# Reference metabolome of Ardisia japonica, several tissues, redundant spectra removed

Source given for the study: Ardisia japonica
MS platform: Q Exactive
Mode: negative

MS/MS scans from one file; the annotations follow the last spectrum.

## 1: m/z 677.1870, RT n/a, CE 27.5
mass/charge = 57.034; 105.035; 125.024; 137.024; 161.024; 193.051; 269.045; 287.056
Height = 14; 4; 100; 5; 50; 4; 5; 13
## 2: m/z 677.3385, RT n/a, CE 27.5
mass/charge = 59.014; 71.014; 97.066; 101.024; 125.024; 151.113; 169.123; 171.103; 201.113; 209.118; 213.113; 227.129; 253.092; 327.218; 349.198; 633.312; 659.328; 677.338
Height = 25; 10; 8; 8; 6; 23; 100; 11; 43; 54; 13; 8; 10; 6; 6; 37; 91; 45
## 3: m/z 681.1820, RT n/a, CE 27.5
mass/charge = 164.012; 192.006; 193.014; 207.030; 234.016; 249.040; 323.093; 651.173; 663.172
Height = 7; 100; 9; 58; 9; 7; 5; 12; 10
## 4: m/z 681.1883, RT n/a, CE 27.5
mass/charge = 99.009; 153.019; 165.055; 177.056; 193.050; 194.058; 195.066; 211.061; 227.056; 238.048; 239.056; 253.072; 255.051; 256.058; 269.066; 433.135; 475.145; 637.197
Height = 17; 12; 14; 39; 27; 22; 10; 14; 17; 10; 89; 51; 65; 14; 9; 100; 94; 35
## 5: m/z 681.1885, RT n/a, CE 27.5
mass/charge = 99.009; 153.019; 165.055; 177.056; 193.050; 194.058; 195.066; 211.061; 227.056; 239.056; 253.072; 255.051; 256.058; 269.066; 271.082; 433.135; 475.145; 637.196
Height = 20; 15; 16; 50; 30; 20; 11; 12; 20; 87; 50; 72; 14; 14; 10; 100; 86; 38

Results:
1 (677.1870): Assigned ions: 287.056 C15H11O6-, 269.045 C15H9O5-, 161.024 C9H5O3-, 137.024 C7H5O3-, 125.024 C6H5O3-, 57.034 C3H5O-. Ion formula C35H33O14-; adduct and structure open. Estimated probability 0.95.
2 (677.3385): Assigned ions: 659.328 C32H51O14-, 169.123 C10H17O2-. Ion formula C32H53O15-; adduct and structure open. Estimated probability 0.92.
3 (681.1820): Peaks explained: 651.173 C33H31O14-, 207.030 C10H7O5-. Ion C34H33O15-, likely [M-H]- of C34H34O15; structure open. Estimated probability 0.94.
Candidates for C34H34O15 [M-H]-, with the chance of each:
- COc1cc(C2Oc3c(OC)cc(C=CC(=O)OCC4OC5c6c(cc(O)c(OC)c6O)C(=O)OC5C(O)C4O)cc3C2CO)ccc1O (in silico), p=0.19
- other, p=0.81
4 (681.1883): Fragment formulas: 475.145 C20H27O13-, 433.135 C18H25O12-, 255.051 C11H11O7-, 239.056 C11H11O6-. Ion C27H37O20-, likely [M-H]- of C27H38O20; structure open. Estimated probability 0.94.
5 (681.1885): Ion formula C27H37O20-; adduct and structure open.
